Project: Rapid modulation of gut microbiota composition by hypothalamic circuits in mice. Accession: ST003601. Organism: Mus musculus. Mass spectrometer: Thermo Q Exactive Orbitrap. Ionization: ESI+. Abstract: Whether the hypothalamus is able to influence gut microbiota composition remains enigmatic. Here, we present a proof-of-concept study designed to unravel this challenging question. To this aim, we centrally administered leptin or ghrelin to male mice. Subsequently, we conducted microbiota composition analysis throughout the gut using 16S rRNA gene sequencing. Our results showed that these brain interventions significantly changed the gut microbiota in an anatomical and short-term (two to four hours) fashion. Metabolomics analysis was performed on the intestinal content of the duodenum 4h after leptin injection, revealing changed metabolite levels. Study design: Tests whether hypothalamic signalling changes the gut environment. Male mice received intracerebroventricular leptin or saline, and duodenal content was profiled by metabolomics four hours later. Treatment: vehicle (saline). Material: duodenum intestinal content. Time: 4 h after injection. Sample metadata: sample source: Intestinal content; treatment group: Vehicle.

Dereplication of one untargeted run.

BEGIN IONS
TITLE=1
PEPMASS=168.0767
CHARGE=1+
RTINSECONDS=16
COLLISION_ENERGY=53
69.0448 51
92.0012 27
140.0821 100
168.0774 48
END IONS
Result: Composition C7H10N3O2+; not identified further.
Fragment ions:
  69.0448 C3H5N2+
  92.0012 C4N2O+•
  140.0821 C6H10N3O+
  168.0774 C7H10N3O2+ (precursor)

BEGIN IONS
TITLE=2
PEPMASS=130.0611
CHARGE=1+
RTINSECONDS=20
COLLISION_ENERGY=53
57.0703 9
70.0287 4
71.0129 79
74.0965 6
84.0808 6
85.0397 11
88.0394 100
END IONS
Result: Ion C4H8N3O2+, likely [M+H]+ of C4H7N3O2; structure open.
Fragment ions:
  70.0287 C3H4NO+
  71.0129 C3H3O2+
  85.0397 C3H5N2O+
  88.0394 C3H6NO2+

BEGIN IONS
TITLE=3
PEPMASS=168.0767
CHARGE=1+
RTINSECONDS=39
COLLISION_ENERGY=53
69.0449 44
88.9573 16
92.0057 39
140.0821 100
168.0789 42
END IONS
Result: Composition C7H10N3O2+; not identified further.
Fragment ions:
  69.0449 C3H5N2+
  140.0821 C6H10N3O+
  168.0789 C7H10N3O2+ (precursor)

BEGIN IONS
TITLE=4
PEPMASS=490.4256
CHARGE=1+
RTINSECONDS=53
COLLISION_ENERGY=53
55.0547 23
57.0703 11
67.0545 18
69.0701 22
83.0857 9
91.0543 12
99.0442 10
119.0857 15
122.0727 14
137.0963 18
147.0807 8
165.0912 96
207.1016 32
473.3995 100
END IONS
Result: alpha-TOCHOPHERYL ACETATE, CC(=O)Oc1c(C)c(C)c2c(c1C)CCC(C)(CCCC(C)CCCC(C)CCCC(C)C)O2 or a close isomer (C31H52O3, [M+NH4]+).
Chance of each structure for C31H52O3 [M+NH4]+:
  alpha-TOCHOPHERYL ACETATE, CC(=O)Oc1c(C)c(C)c2c(c1C)CCC(C)(CCCC(C)CCCC(C)CCCC(C)C)O2, p=19%
  CCCCCCCCCCCCCCCCC1(C)CCc2c(C)c(OC(C)=O)c(C)c(C)c2O1, p=9%
  CC(=O)Oc1c(C)c(C)c2c(c1C)C(C)C(C)(CCCC(C)CCCC(C)CCCC(C)C)O2, p=6%
  C=C(CCCC(C)CCCC(C)CCCC(C)C)CCc1c(C)c(OC(C)=O)c(C)c(C)c1O, p=5%
  CC(=O)Oc1c(C)c(C)c2c(c1C)CCC(C)(CCCCC(C)CCCC(C)CCC(C)C)O2, p=5%
  not listed, p=56%
Fragment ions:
  55.0547 C4H7+
  57.0703 C4H9+
  67.0545 C5H7+
  69.0701 C5H9+
  83.0857 C6H11+
  91.0543 C7H7+
  99.0442 C5H7O2+
  119.0857 C9H11+
  122.0727 C8H10O+•
  137.0963 C9H13O+
  147.0807 C10H11O+
  165.0912 C10H13O2+
  207.1016 C12H15O3+
  473.3995 C31H53O3+

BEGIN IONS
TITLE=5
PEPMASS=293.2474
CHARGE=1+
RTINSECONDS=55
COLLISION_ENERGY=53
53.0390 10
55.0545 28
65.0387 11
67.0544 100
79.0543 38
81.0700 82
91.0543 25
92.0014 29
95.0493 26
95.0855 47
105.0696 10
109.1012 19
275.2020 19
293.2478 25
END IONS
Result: Composition C19H33O2+; not identified further. Class: Fatty Acyls.
Fragment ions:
  53.0390 C4H5+
  55.0545 C4H7+
  65.0387 C5H5+
  67.0544 C5H7+
  79.0543 C6H7+
  81.0700 C6H9+
  91.0543 C7H7+
  95.0493 C6H7O+
  95.0855 C7H11+
  105.0696 C8H9+
  109.1012 C8H13+
  293.2478 C19H33O2+ (precursor)

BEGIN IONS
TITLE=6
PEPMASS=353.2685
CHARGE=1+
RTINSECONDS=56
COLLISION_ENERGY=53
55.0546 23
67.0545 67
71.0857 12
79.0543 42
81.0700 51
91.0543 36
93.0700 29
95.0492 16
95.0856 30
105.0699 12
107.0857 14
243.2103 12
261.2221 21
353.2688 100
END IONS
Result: Composition C21H37O4+; not identified further.
Fragment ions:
  55.0546 C4H7+
  67.0545 C5H7+
  71.0857 C5H11+
  79.0543 C6H7+
  81.0700 C6H9+
  91.0543 C7H7+
  93.0700 C7H9+
  95.0492 C6H7O+
  95.0856 C7H11+
  105.0699 C8H9+
  107.0857 C8H11+
  243.2103 C18H27+
  261.2221 C18H29O+
  353.2688 C21H37O4+ (precursor)

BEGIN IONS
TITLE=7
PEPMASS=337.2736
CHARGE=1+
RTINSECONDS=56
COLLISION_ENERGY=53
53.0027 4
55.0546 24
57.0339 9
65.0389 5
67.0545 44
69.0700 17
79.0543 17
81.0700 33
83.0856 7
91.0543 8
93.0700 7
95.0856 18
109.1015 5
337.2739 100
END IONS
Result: Composition C21H37O3+; not identified further.
Fragment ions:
  53.0027 C3HO+
  55.0546 C4H7+
  57.0339 C3H5O+
  65.0389 C5H5+
  67.0545 C5H7+
  69.0700 C5H9+
  79.0543 C6H7+
  81.0700 C6H9+
  83.0856 C6H11+
  91.0543 C7H7+
  93.0700 C7H9+
  95.0856 C7H11+
  109.1015 C8H13+
  337.2739 C21H37O3+ (precursor)

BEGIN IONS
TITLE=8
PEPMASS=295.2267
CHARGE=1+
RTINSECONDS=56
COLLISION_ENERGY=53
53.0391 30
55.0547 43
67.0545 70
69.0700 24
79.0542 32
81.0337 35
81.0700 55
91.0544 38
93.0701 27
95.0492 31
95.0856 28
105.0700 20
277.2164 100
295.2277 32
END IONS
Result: Composition C18H31O3+; not identified further.
Fragment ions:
  53.0391 C4H5+
  55.0547 C4H7+
  67.0545 C5H7+
  69.0700 C5H9+
  79.0542 C6H7+
  81.0337 C5H5O+
  81.0700 C6H9+
  91.0544 C7H7+
  93.0701 C7H9+
  95.0492 C6H7O+
  95.0856 C7H11+
  105.0700 C8H9+
  277.2164 C18H29O2+
  295.2277 C18H31O3+ (precursor)

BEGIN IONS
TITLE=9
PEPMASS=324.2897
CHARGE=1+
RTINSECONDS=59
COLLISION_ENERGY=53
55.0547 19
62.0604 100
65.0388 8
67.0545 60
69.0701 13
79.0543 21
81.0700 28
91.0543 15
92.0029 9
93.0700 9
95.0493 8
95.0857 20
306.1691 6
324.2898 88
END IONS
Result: N-acylethanolamine; NAE 18:2; C20H37NO2; [M+H]+.
Fragment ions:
  55.0547 C4H7+
  62.0604 C2H8NO+
  65.0388 C5H5+
  67.0545 C5H7+
  69.0701 C5H9+
  79.0543 C6H7+
  81.0700 C6H9+
  91.0543 C7H7+
  93.0700 C7H9+
  95.0493 C6H7O+
  95.0857 C7H11+
  324.2898 C20H38NO2+ (precursor)

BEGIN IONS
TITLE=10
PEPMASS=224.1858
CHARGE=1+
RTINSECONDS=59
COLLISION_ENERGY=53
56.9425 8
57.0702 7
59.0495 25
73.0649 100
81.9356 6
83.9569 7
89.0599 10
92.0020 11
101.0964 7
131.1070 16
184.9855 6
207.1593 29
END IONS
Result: Ion C10H26NO4+, likely [M+NH4]+ of C10H22O4; structure open. Class: Organooxygen compounds.
Fragment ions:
  57.0702 C4H9+
  59.0495 C3H7O+
  73.0649 C4H9O+
  89.0599 C4H9O2+
  101.0964 C6H13O+
  131.1070 C7H15O2+
  207.1593 C10H23O4+

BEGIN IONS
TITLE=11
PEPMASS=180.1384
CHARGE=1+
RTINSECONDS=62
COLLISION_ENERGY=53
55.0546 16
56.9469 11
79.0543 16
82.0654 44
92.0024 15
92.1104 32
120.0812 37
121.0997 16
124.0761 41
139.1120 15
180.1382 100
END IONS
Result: Composition C11H18NO+; not identified further.
Fragment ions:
  55.0546 C4H7+
  79.0543 C6H7+
  82.0654 C5H8N+
  120.0812 C8H10N+
  124.0761 C7H10NO+
  139.1120 C9H15O+
  180.1382 C11H18NO+ (precursor)

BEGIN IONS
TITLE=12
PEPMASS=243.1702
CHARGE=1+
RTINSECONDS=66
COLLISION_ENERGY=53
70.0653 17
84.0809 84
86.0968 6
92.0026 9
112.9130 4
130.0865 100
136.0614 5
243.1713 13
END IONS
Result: Ion C12H23N2O3+, likely [M+H]+ of C12H22N2O3; structure open.
Fragment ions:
  70.0653 C4H8N+
  84.0809 C5H10N+
  86.0968 C5H12N+
  130.0865 C6H12NO2+
  243.1713 C12H23N2O3+ (precursor)

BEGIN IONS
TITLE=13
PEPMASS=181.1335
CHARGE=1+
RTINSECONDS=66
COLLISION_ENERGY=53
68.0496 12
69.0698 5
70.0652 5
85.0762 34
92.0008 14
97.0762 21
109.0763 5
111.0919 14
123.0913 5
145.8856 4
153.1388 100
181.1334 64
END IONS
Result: Composition C10H17N2O+; not identified further.
Chance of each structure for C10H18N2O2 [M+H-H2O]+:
  2-(3-cyanopropylamino)-4-methylpentanoic acid, CC(C)CC(NCCCC#N)C(=O)O, p=28%
  not listed, p=72%
Fragment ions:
  68.0496 C4H6N+
  69.0698 C5H9+
  70.0652 C4H8N+
  85.0762 C4H9N2+
  97.0762 C5H9N2+
  109.0763 C6H9N2+
  111.0919 C6H11N2+
  123.0913 C7H11N2+
  153.1388 C9H17N2+
  181.1334 C10H17N2O+ (precursor)

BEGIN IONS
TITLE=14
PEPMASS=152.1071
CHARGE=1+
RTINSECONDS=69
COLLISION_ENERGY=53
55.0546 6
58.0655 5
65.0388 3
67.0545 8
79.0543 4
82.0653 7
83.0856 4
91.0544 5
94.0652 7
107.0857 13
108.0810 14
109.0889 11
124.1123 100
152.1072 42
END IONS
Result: Composition C9H14NO+; not identified further.
Fragment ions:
  55.0546 C4H7+
  58.0655 C3H8N+
  67.0545 C5H7+
  79.0543 C6H7+
  82.0653 C5H8N+
  91.0544 C7H7+
  94.0652 C6H8N+
  107.0857 C8H11+
  108.0810 C7H10N+
  124.1123 C8H14N+
  152.1072 C9H14NO+ (precursor)

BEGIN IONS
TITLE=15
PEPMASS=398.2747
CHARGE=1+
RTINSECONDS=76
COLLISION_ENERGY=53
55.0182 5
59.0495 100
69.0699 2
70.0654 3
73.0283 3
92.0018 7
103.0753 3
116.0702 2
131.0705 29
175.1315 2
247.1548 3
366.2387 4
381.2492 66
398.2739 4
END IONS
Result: Ion C18H40NO8+, likely [M+NH4]+ of C18H36O8; structure open.
Chance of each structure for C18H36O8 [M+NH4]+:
  CC(O)COC(C)COC(C)COC(C)COC(C)COC(C)C(=O)O (in silico), p=20%
  CC(O)COC(C)COC(C)COC(C)C(=O)OC(C)COC(C)CO, p=3%
  not listed, p=77%
Fragment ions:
  55.0182 C3H3O+
  59.0495 C3H7O+
  131.0705 C6H11O3+
  381.2492 C18H37O8+
  398.2739 C18H40NO8+ (precursor)

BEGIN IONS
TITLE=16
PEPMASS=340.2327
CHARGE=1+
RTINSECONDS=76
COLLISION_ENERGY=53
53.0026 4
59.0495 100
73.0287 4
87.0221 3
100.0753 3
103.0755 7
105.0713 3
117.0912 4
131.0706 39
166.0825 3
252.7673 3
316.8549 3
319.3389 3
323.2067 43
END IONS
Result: Ion C15H34NO7+, likely [M+NH4]+ of C15H30O7; structure open.
Chance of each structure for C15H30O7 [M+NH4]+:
  CC(O)COC(C)COC(C)COC(C)COC(C)C(=O)O (in silico), p=17%
  not listed, p=83%
Fragment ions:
  53.0026 C3HO+
  59.0495 C3H7O+
  73.0287 C3H5O2+
  103.0755 C5H11O2+
  131.0706 C6H11O3+
  323.2067 C15H31O7+

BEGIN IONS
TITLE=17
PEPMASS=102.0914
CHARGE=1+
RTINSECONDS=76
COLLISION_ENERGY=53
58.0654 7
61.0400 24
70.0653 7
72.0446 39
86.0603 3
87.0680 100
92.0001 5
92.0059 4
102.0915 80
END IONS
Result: Composition C5H12NO+; not identified further.
Fragment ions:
  58.0654 C3H8N+
  70.0653 C4H8N+
  72.0446 C3H6NO+
  102.0915 C5H12NO+ (precursor)

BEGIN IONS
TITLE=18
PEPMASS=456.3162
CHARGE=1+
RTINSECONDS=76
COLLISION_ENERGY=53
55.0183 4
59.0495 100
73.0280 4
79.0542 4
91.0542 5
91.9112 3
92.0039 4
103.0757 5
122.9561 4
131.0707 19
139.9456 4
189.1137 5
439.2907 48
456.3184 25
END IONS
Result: Ion formula probably C21H46NO9+.
Chance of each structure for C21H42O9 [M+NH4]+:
  CC(O)COC(C)COC(C)COC(C)COC(C)COC(C)COCCC(=O)O, p=7%
  CCCCOCCOCCOCCOCCOCCOCCOCCC(=O)OCC, p=4%
  not listed, p=89%
Fragment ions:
  55.0183 C3H3O+
  59.0495 C3H7O+
  73.0280 C3H5O2+
  91.0542 C7H7+
  103.0757 C5H11O2+
  131.0707 C6H11O3+
  439.2907 C21H43O9+
  456.3184 C21H46NO9+ (precursor)

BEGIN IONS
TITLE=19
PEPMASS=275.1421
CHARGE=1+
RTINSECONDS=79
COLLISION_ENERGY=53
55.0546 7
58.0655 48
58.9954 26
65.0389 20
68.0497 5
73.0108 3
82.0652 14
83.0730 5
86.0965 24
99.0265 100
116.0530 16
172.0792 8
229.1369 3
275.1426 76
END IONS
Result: Ion C12H23N2O3S+, likely [M+H]+ of C12H22N2O3S; structure open. Class: Carboxylic acids and derivatives.
Chance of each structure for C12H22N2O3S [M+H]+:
  CCC(C)C(NC(=O)C1CSC(C)(C)N1)C(=O)O (in silico), p=12%
  CC(C)CC(NC(=O)C1CSC(C)(C)N1)C(=O)O (in silico), p=6%
  not listed, p=82%
Fragment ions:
  55.0546 C4H7+
  58.0655 C3H8N+
  58.9954 C2H3S+
  65.0389 C5H5+
  68.0497 C4H6N+
  82.0652 C5H8N+
  86.0965 C5H12N+
  99.0265 C5H7S+
  116.0530 C5H10NS+
  172.0792 C8H14NOS+
  275.1426 C12H23N2O3S+ (precursor)

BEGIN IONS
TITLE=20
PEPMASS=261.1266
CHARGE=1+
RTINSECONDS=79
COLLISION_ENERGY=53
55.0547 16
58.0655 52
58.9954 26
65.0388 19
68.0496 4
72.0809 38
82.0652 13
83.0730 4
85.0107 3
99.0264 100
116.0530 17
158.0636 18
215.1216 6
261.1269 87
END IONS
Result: Ion C11H21N2O3S+, likely [M+H]+ of C11H20N2O3S; structure open. Class: Carboxylic acids and derivatives.
Chance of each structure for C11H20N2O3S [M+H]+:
  CC(C)C(NC(=O)C1CSC(C)(C)N1)C(=O)O (in silico), p=19%
  not listed, p=81%
Fragment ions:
  55.0547 C4H7+
  58.0655 C3H8N+
  58.9954 C2H3S+
  65.0388 C5H5+
  68.0496 C4H6N+
  72.0809 C4H10N+
  82.0652 C5H8N+
  99.0264 C5H7S+
  116.0530 C5H10NS+
  158.0636 C7H12NOS+
  215.1216 C10H19N2OS+
  261.1269 C11H21N2O3S+ (precursor)

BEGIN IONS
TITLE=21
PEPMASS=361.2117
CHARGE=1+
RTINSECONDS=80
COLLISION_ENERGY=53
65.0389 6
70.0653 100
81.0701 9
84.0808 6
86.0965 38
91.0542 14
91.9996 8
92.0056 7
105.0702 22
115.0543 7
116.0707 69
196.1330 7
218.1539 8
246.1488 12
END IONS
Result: Ion C20H29N2O4+, likely [M+H]+ of C20H28N2O4; structure open. Class: Carboxylic acids and derivatives.
Fragment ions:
  65.0389 C5H5+
  70.0653 C4H8N+
  81.0701 C6H9+
  84.0808 C5H10N+
  86.0965 C5H12N+
  91.0542 C7H7+
  105.0702 C8H9+
  115.0543 C9H7+
  116.0707 C5H10NO2+
  196.1330 C11H18NO2+
  218.1539 C14H20NO+
  246.1488 C15H20NO2+

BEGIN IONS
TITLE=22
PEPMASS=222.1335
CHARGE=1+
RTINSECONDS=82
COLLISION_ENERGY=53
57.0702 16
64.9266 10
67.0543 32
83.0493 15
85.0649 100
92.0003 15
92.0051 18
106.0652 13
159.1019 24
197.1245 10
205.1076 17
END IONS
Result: Composition C9H20NO5+; not identified further.
Fragment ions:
  57.0702 C4H9+
  67.0543 C5H7+
  83.0493 C5H7O+
  85.0649 C5H9O+
  159.1019 C8H15O3+
  205.1076 C9H17O5+

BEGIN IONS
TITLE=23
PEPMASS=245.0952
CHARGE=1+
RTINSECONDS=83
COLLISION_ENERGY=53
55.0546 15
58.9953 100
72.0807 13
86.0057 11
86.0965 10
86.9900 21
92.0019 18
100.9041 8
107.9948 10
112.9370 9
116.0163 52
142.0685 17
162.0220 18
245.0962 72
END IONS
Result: Ion formula probably C10H17N2O3S+.
Chance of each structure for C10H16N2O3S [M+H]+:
  CCC(C)C1=NC(C(=O)NCC(=O)O)CS1 (in silico), p=11%
  not listed, p=89%
Fragment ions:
  55.0546 C4H7+
  58.9953 C2H3S+
  72.0807 C4H10N+
  86.0057 C3H4NS+
  86.0965 C5H12N+
  86.9900 C3H3OS+
  116.0163 C4H6NOS+
  142.0685 C7H12NS+
  162.0220 C5H8NO3S+
  245.0962 C10H17N2O3S+ (precursor)

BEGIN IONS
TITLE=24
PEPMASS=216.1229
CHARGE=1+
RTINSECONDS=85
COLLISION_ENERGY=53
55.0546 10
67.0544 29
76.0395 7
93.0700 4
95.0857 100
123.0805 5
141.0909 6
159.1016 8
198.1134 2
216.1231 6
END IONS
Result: Level 3: related to *N=CC(=O)O with * = one 8:1 acyl chain, with +H2O (+18.0106 Da). Ion formula C10H18NO4+. Probably water added: a hydrated form, or a less dehydrated ion of the same compound; the site is not known. Treat the relationship as a lead only.
Fragment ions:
  55.0546 C4H7+
  67.0544 C5H7+
  76.0395 C2H6NO2+
  93.0700 C7H9+
  95.0857 C7H11+
  123.0805 C8H11O+
  141.0909 C8H13O2+
  198.1134 C10H16NO3+
  216.1231 C10H18NO4+ (precursor)

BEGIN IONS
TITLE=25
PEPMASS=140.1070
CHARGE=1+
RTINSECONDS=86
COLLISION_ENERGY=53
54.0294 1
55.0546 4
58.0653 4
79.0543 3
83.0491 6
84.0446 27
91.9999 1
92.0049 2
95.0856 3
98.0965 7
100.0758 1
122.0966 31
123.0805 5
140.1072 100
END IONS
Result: Ion C8H14NO+, likely [M+H]+ of C8H13NO; structure open.
Chance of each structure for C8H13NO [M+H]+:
  5-imino-3,3-dimethylcyclohexan-1-one, CC1(C)CC(=N)CC(=O)C1, p=23%
  CC1=NC(C)(C)CC(=O)C1 (in silico), p=6%
  4,4-dimethyl-3,5-dihydro-1H-azepin-2-one, CC1(C)CC=CNC(=O)C1, p=3%
  not listed, p=68%
Fragment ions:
  55.0546 C4H7+
  58.0653 C3H8N+
  79.0543 C6H7+
  83.0491 C5H7O+
  84.0446 C4H6NO+
  95.0856 C7H11+
  98.0965 C6H12N+
  100.0758 C5H10NO+
  122.0966 C8H12N+
  123.0805 C8H11O+
  140.1072 C8H14NO+ (precursor)

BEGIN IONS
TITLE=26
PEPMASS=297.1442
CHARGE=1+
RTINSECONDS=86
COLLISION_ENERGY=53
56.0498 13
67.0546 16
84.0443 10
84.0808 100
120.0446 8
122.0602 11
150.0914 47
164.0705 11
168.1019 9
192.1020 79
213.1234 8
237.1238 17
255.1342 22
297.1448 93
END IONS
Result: Ion C14H21N2O5+, likely [M+H]+ of C14H20N2O5; structure open.
Fragment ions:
  56.0498 C3H6N+
  67.0546 C5H7+
  84.0443 C4H6NO+
  84.0808 C5H10N+
  120.0446 C7H6NO+
  122.0602 C7H8NO+
  150.0914 C9H12NO+
  164.0705 C9H10NO2+
  168.1019 C9H14NO2+
  192.1020 C11H14NO2+
  213.1234 C10H17N2O3+
  237.1238 C12H17N2O3+
  255.1342 C12H19N2O4+
  297.1448 C14H21N2O5+ (precursor)

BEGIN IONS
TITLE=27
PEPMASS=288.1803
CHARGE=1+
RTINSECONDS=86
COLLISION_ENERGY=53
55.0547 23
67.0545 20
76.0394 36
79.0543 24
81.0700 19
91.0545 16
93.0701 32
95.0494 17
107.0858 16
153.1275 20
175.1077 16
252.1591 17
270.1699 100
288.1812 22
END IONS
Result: Ion C14H26NO5+, likely [M+H]+ of C14H25NO5; structure open. Class: Carboxylic acids and derivatives.
Fragment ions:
  55.0547 C4H7+
  67.0545 C5H7+
  76.0394 C2H6NO2+
  79.0543 C6H7+
  81.0700 C6H9+
  91.0545 C7H7+
  93.0701 C7H9+
  95.0494 C6H7O+
  107.0858 C8H11+
  153.1275 C10H17O+
  252.1591 C14H22NO3+
  270.1699 C14H24NO4+
  288.1812 C14H26NO5+ (precursor)

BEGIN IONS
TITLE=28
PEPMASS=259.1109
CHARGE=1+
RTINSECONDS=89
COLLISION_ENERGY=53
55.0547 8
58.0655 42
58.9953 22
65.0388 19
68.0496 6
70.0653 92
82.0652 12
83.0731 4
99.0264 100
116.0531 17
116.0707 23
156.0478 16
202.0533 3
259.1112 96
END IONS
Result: Ion C11H19N2O3S+, likely [M+H]+ of C11H18N2O3S; structure open. Class: Carboxylic acids and derivatives.
Chance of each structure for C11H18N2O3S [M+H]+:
  CC1(C)NC(C(=O)N2CCCC2C(=O)O)CS1 (in silico), p=19%
  not listed, p=81%
Fragment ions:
  55.0547 C4H7+
  58.0655 C3H8N+
  58.9953 C2H3S+
  65.0388 C5H5+
  68.0496 C4H6N+
  70.0653 C4H8N+
  82.0652 C5H8N+
  99.0264 C5H7S+
  116.0531 C5H10NS+
  116.0707 C5H10NO2+
  156.0478 C7H10NOS+
  259.1112 C11H19N2O3S+ (precursor)

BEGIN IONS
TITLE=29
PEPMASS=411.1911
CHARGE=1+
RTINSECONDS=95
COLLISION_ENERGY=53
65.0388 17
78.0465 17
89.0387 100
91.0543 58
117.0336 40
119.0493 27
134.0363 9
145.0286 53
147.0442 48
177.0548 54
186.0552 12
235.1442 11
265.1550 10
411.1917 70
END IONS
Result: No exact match. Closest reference: Feruloylputrescine, COc1cc(C=CC(=O)NCCCCN)ccc1O ([M+H]+ 265.1547), shifted by +146.0368 (+C9H6O2). Likely C23H26N2O5, observed as [M+H]+. Treat the relationship as a lead only.
Fragment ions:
  65.0388 C5H5+
  78.0465 C6H6+•
  89.0387 C7H5+
  91.0543 C7H7+
  117.0336 C8H5O+
  145.0286 C9H5O2+
  177.0548 C10H9O3+
  235.1442 C13H19N2O2+
  265.1550 C14H21N2O3+
  411.1917 C23H27N2O5+ (precursor)

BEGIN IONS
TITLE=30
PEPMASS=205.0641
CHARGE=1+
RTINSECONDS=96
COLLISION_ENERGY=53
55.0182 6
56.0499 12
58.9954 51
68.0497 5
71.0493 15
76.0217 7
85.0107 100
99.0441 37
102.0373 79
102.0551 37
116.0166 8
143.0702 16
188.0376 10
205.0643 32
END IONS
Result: Ion C7H13N2O3S+, likely [M+H]+ of C7H12N2O3S; structure open. Class: Carboxylic acids and derivatives.
Chance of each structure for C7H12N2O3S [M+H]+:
  2-[(2-methyl-1,3-thiazolidine-4-carbonyl)amino]acetic acid, CC1NC(C(=O)NCC(=O)O)CS1, p=24%
  C=CSCC(N)C(=O)NCC(=O)O (in silico), p=4%
  not listed, p=72%
Fragment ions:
  55.0182 C3H3O+
  56.0499 C3H6N+
  58.9954 C2H3S+
  68.0497 C4H6N+
  71.0493 C4H7O+
  76.0217 C2H6NS+
  85.0107 C4H5S+
  99.0441 C5H7O2+
  102.0373 C4H8NS+
  102.0551 C4H8NO2+
  116.0166 C4H6NOS+
  143.0702 C7H11O3+
  188.0376 C7H10NO3S+
  205.0643 C7H13N2O3S+ (precursor)

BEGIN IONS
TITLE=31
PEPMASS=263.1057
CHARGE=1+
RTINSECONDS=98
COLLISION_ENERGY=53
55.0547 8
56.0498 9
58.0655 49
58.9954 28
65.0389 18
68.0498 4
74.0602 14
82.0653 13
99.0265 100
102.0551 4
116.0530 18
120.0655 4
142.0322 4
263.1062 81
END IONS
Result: Ion C10H19N2O4S+, likely [M+H]+ of C10H18N2O4S; structure open.
Chance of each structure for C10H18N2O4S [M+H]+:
  CC(O)C(NC(=O)C1CSC(C)(C)N1)C(=O)O (in silico), p=15%
  not listed, p=85%
Fragment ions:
  55.0547 C4H7+
  56.0498 C3H6N+
  58.0655 C3H8N+
  58.9954 C2H3S+
  65.0389 C5H5+
  74.0602 C3H8NO+
  82.0653 C5H8N+
  99.0265 C5H7S+
  102.0551 C4H8NO2+
  116.0530 C5H10NS+
  120.0655 C4H10NO3+
  142.0322 C6H8NOS+
  263.1062 C10H19N2O4S+ (precursor)

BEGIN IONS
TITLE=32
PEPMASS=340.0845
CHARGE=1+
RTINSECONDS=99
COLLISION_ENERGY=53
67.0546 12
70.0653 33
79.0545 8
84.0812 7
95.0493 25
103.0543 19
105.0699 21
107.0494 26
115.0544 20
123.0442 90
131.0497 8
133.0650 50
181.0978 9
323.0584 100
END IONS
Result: Composition C15H18NO6S+; not identified further.
Fragment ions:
  67.0546 C5H7+
  79.0545 C6H7+
  95.0493 C6H7O+
  103.0543 C8H7+
  105.0699 C8H9+
  107.0494 C7H7O+
  115.0544 C9H7+
  123.0442 C7H7O2+
  131.0497 C9H7O+
  133.0650 C9H9O+
  323.0584 C15H15O6S+

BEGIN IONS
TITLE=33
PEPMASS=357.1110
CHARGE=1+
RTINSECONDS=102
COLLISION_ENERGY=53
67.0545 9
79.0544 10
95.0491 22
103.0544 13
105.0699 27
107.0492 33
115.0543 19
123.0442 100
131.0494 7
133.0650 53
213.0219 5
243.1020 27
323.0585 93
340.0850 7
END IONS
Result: Composition C15H21N2O6S+; not identified further. Another ion of the same compound would help confirm this.
Fragment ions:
  67.0545 C5H7+
  79.0544 C6H7+
  95.0491 C6H7O+
  103.0544 C8H7+
  105.0699 C8H9+
  107.0492 C7H7O+
  115.0543 C9H7+
  123.0442 C7H7O2+
  131.0494 C9H7O+
  133.0650 C9H9O+
  213.0219 C9H9O4S+
  340.0850 C15H18NO6S+
